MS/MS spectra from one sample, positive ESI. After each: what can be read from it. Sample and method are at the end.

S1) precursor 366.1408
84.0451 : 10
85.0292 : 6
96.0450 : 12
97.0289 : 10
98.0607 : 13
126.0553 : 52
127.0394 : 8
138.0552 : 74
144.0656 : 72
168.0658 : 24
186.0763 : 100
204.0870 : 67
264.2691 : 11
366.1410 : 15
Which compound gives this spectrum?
The ion is C14H24NO10+. Estimated probability 1.00. Observed at 611 s.
Assigned peaks: 84.0451 = C4H6NO+; 85.0292 = C4H5O2+; 96.0450 = C5H6NO+; 97.0289 = C5H5O2+; 98.0607 = C5H8NO+; 126.0553 = C6H8NO2+; 127.0394 = C6H7O3+; 138.0552 = C7H8NO2+; 144.0656 = C6H10NO3+; 168.0658 = C8H10NO3+; 186.0763 = C8H12NO4+; 204.0870 = C8H14NO5+; 366.1410 = C14H24NO10+ (precursor)

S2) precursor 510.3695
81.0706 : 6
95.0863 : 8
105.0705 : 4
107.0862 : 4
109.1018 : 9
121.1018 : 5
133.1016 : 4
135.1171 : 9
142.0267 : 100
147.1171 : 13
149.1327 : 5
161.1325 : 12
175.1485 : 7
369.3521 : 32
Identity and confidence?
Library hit: CC(C)CCCC(C)C1CCC2C3CC=C4CC(OP(=O)(O)OCCN)CCC4(C)C3CCC12C; C29H52NO4P; [M+H]+. Observed at 622 s.
Assigned peaks: 81.0706 = C6H9+; 95.0863 = C7H11+; 105.0705 = C8H9+; 107.0862 = C8H11+; 109.1018 = C8H13+; 121.1018 = C9H13+; 133.1016 = C10H13+; 135.1171 = C10H15+; 142.0267 = C2H9NO4P+; 147.1171 = C11H15+; 149.1327 = C11H17+; 161.1325 = C12H17+; 175.1485 = C13H19+; 369.3521 = C27H45+

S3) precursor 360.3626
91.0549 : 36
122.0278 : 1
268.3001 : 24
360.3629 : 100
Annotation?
The ion is C25H46N+. Estimated probability 1.00. Observed at 623 s.
Assigned peaks: 91.0549 = C7H7+; 268.3001 = C18H38N+ (C7H8 lost); 360.3629 = C25H46N+ (precursor)

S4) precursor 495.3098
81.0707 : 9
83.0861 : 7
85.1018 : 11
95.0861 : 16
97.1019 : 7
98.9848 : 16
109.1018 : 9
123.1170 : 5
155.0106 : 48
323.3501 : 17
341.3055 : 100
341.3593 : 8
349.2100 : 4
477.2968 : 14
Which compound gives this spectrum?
The ion is C24H48O8P+. Estimated probability 0.93. Observed at 624 s.
Assigned peaks: 81.0707 = C6H9+; 83.0861 = C6H11+; 85.1018 = C6H13+; 95.0861 = C7H11+; 97.1019 = C7H13+; 98.9848 = H4O4P+; 109.1018 = C8H13+; 123.1170 = C9H15+; 155.0106 = C3H8O5P+; 341.3055 = C21H41O3+; 477.2968 = C24H46O7P+ (H2O lost)

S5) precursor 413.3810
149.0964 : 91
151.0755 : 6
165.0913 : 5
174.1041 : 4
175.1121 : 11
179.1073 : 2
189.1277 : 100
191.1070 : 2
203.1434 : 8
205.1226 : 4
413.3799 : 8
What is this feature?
[M+H-H2O]+ of C29H50O2: alpha-Tocopherol, Cc1c(C)c2c(c(C)c1O)CCC(C)(CCCC(C)CCCC(C)CCCC(C)C)O2, or an isomer much like it. Estimated probability 0.92. Observed at 624 s.
Candidates for C29H50O2 [M+H-H2O]+, with the chance of each: alpha-Tocopherol, Cc1c(C)c2c(c(C)c1O)CCC(C)(CCCC(C)CCCC(C)CCCC(C)C)O2, p=0.92; other, p=0.08
Assigned peaks: 149.0964 = C10H13O+; 175.1121 = C12H15O+; 189.1277 = C13H17O+; 203.1434 = C14H19O+; 413.3799 = C29H49O+ (precursor)

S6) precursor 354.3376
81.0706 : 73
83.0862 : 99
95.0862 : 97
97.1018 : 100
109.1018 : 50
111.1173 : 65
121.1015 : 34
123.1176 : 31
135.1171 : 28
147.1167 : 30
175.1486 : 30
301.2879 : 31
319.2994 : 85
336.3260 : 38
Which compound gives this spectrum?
Level 3: related to the [M+H]+ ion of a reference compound, NCCCCCCCCCCCCCCCC(=O)C1CCCCC1, with +O (+15.9949 Da). So [M+H]+ of C22H43NO2. The link is tentative. Observed at 632 s.
Assigned peaks: 81.0706 = C6H9+; 83.0862 = C6H11+; 95.0862 = C7H11+; 97.1018 = C7H13+; 109.1018 = C8H13+; 111.1173 = C8H15+; 121.1015 = C9H13+; 123.1176 = C9H15+; 135.1171 = C10H15+; 319.2994 = C22H39O+ (H2O + NH3 lost)

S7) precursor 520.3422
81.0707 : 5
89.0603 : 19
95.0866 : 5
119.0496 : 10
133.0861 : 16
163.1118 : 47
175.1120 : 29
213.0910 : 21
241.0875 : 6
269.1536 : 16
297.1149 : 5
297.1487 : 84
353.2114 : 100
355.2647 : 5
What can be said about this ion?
C33H46NO4+; most likely C33H42O4 as [M+NH4]+. No structure assigned. Estimated probability 0.93. Observed at 635 s.
Assigned peaks: 81.0707 = C6H9+; 95.0866 = C7H11+; 119.0496 = C8H7O+; 163.1118 = C11H15O+; 175.1120 = C12H15O+; 213.0910 = C14H13O2+; 241.0875 = C15H13O3+; 269.1536 = C18H21O2+; 297.1487 = C19H21O3+; 353.2114 = C23H29O3+; 355.2647 = C24H35O2+

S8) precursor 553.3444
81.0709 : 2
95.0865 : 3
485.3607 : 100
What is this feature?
No annotation. Observed at 639 s.

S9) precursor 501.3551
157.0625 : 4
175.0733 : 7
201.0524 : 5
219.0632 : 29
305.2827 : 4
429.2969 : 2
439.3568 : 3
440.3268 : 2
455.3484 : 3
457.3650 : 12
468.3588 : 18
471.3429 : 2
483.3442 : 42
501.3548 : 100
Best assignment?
C29H50NaO5+; most likely C29H50O5 as [M+Na]+. No structure assigned. Estimated probability 0.83. Observed at 641 s.
Candidates for C29H50O5 [M+Na]+, with the chance of each: CC1=C(C)C2(OO)OC(C)(CCCC(C)CCCC(C)CCCC(C)C)CCC23OC3(C)C1=O, p=0.30; CC1=C2CCC(C)(CCCC(C)CCCC(C)CCCC(C)C)OC2(OO)C2(C)OC2(C)C1=O, p=0.16; CCCCCCCCCCCCCCCCC1(C)CCC23OC2(C)C(=O)C(C)=C(C)C3(OO)O1, p=0.05; CC1=C(C)C2(OO)OC(C)(CCCC(C)CCCC(C)CCCC(C)CO)CCC2=C(C)C1=O (in silico), p=0.03; other, p=0.46
Assigned peaks: 157.0625 = C9H10NaO+; 175.0733 = C9H12NaO2+; 201.0524 = C10H10NaO3+; 219.0632 = C10H12NaO4+; 305.2827 = C19H38NaO+; 429.2969 = C25H42NaO4+ (C4H8O lost); 439.3568 = C28H48NaO2+ (CH2O3 lost); 457.3650 = C28H50NaO3+ (CO2 lost); 483.3442 = C29H48NaO4+ (H2O lost); 501.3548 = C29H50NaO5+ (precursor)

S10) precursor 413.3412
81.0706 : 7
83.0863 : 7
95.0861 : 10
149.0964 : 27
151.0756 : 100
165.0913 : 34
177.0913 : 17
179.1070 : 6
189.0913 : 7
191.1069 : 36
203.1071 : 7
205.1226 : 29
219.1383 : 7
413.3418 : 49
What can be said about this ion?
The ion is C28H45O2+. Estimated probability 0.99. Observed at 645 s.
Assigned peaks: 81.0706 = C6H9+; 83.0863 = C6H11+; 95.0861 = C7H11+; 149.0964 = C10H13O+; 151.0756 = C9H11O2+; 165.0913 = C10H13O2+; 177.0913 = C11H13O2+; 179.1070 = C11H15O2+; 189.0913 = C12H13O2+; 191.1069 = C12H15O2+; 203.1071 = C13H15O2+; 205.1226 = C13H17O2+; 219.1383 = C14H19O2+; 413.3418 = C28H45O2+ (precursor)

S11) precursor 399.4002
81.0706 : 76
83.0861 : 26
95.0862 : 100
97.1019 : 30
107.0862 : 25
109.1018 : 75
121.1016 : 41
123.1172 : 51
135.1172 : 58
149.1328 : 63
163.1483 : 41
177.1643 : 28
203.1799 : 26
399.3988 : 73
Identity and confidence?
The ion is C29H51+. Likely class: Steroids and steroid derivatives. Estimated probability 0.92. Observed at 650 s.
Assigned peaks: 81.0706 = C6H9+; 83.0861 = C6H11+; 95.0862 = C7H11+; 97.1019 = C7H13+; 107.0862 = C8H11+; 109.1018 = C8H13+; 121.1016 = C9H13+; 123.1172 = C9H15+; 135.1172 = C10H15+; 149.1328 = C11H17+; 163.1483 = C12H19+; 177.1643 = C13H21+; 203.1799 = C15H23+; 399.3988 = C29H51+ (precursor)

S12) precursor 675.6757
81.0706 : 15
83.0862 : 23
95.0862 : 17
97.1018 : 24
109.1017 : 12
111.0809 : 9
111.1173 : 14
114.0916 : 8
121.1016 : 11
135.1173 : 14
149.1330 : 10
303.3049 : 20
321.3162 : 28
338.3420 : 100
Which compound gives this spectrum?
The ion is C44H87N2O2+. Estimated probability 0.99. Observed at 670 s.
Assigned peaks: 81.0706 = C6H9+; 83.0862 = C6H11+; 95.0862 = C7H11+; 97.1018 = C7H13+; 109.1017 = C8H13+; 111.0809 = C7H11O+; 111.1173 = C8H15+; 114.0916 = C6H12NO+; 121.1016 = C9H13+; 135.1173 = C10H15+; 149.1330 = C11H17+; 303.3049 = C22H39+; 321.3162 = C22H41O+; 338.3420 = C22H44NO+

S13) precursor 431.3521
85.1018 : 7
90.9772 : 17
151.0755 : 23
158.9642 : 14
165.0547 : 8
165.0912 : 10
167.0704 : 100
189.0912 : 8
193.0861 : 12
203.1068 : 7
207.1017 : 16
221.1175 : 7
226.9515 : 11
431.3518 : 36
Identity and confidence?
The ion is C28H47O3+. Estimated probability 0.99. Observed at 698 s.
Assigned peaks: 85.1018 = C6H13+; 151.0755 = C9H11O2+; 165.0547 = C9H9O3+; 165.0912 = C10H13O2+; 167.0704 = C9H11O3+; 189.0912 = C12H13O2+; 193.0861 = C11H13O3+; 203.1068 = C13H15O2+; 207.1017 = C12H15O3+; 221.1175 = C13H17O3+; 431.3518 = C28H47O3+ (precursor)

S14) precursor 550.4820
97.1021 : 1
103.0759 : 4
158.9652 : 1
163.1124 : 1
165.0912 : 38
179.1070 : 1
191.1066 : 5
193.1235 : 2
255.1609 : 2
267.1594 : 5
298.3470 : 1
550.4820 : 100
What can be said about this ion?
[M+Na]+ of Cer 32:0;O3, C32H65NO4. This ion alone may not settle the call. Estimated probability 0.90. Observed at 703 s.
Assigned peaks: 103.0759 = C5H11O2+; 165.0912 = C10H13O2+; 193.1235 = C12H17O2+; 550.4820 = C32H65NNaO4+ (precursor)

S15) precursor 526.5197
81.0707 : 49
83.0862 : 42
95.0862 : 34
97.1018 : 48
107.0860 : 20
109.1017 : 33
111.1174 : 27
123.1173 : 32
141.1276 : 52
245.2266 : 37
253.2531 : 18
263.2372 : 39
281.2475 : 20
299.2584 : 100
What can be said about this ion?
Level 4: C33H67NO3 | [M+H]+. Observed at 710 s.
Assigned peaks: 81.0707 = C6H9+; 83.0862 = C6H11+; 95.0862 = C7H11+; 97.1018 = C7H13+; 107.0860 = C8H11+; 109.1017 = C8H13+; 111.1174 = C8H15+; 123.1173 = C9H15+; 141.1276 = C9H17O+; 245.2266 = C18H29+; 253.2531 = C17H33O+; 263.2372 = C18H31O+; 281.2475 = C18H33O2+; 299.2584 = C18H35O3+

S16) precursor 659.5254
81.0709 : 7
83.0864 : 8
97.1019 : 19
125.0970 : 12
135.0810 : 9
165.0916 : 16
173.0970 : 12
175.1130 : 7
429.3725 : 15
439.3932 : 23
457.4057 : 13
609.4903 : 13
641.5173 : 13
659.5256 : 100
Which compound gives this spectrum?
Formula only (level 4): C41H70O6, [M+H]+. Observed at 728 s.
Assigned peaks: 81.0709 = C6H9+; 83.0864 = C6H11+; 97.1019 = C7H13+; 125.0970 = C8H13O+; 135.0810 = C9H11O+; 165.0916 = C10H13O2+; 173.0970 = C12H13O+; 175.1130 = C12H15O+; 429.3725 = C29H49O2+; 439.3932 = C31H51O+; 457.4057 = C31H53O2+; 609.4903 = C40H65O4+ (CH6O2 lost); 641.5173 = C41H69O5+ (H2O lost); 659.5256 = C41H71O6+ (precursor)

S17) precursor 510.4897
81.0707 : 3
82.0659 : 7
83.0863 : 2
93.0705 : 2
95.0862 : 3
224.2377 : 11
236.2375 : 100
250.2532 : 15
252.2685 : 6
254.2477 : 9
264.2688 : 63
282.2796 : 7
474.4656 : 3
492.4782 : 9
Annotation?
ceramide; Cer 32:1;O2; C32H63NO3; [M+H]+. Only the total of carbons and double bonds is known. Observed at 728 s.
Assigned peaks: 82.0659 = C5H8N+; 224.2377 = C15H30N+; 236.2375 = C16H30N+; 250.2532 = C17H32N+; 252.2685 = C17H34N+; 254.2477 = C16H32NO+; 264.2688 = C18H34N+; 282.2796 = C18H36NO+; 492.4782 = C32H62NO2+ (H2O lost)

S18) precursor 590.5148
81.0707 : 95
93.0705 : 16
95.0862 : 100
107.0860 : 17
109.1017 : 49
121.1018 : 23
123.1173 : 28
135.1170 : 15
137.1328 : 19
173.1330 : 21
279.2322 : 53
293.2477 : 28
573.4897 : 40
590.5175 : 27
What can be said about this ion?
C37H68NO4+; most likely C37H64O4 as [M+NH4]+. No structure assigned. Likely class: Fatty Acyls. Estimated probability 0.81. Observed at 736 s.
Candidates for C37H64O4 [M+NH4]+, with the chance of each: octadeca-9,12-dienoyloxymethyl octadeca-9,12-dienoate, CCCCCC=CCC=CCCCCCCCC(=O)OCOC(=O)CCCCCCCC=CCC=CCCCCC, p=0.06; CCCCCC=CCC=CCCCCCCCC(=O)OC(C=CCC=CCCCCCC)CCCCCCC(=O)O, p=0.04; other, p=0.90
Assigned peaks: 81.0707 = C6H9+; 93.0705 = C7H9+; 95.0862 = C7H11+; 107.0860 = C8H11+; 109.1017 = C8H13+; 121.1018 = C9H13+; 123.1173 = C9H15+; 135.1170 = C10H15+; 137.1328 = C10H17+; 173.1330 = C13H17+; 279.2322 = C18H31O2+; 293.2477 = C19H33O2+; 573.4897 = C37H65O4+ (NH3 lost); 590.5175 = C37H68NO4+ (precursor)

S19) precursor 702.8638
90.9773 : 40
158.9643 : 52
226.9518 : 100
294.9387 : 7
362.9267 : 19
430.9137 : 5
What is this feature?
Unassigned. Observed at 742 s.

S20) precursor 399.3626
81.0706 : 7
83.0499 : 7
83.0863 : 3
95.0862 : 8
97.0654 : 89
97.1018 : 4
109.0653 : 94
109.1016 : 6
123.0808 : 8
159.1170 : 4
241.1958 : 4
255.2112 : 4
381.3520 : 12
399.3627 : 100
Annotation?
The ion is C28H47O+. Likely class: Steroids and steroid derivatives. Estimated probability 1.00. Observed at 742 s.
Assigned peaks: 81.0706 = C6H9+; 83.0499 = C5H7O+; 95.0862 = C7H11+; 97.0654 = C6H9O+; 97.1018 = C7H13+; 109.0653 = C7H9O+; 109.1016 = C8H13+; 123.0808 = C8H11O+; 255.2112 = C19H27+; 381.3520 = C28H45+ (H2O lost); 399.3627 = C28H47O+ (precursor)

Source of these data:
Species: Mus musculus
Instrument: Q Exactive
Preparation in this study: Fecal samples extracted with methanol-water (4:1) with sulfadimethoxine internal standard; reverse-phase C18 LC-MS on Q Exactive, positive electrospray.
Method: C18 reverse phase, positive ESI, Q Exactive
Health: healthy
Material: feces
Extract: methanol-water (4:1)
Project: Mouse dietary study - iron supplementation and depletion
Keywords: Dietary study, iron, metals
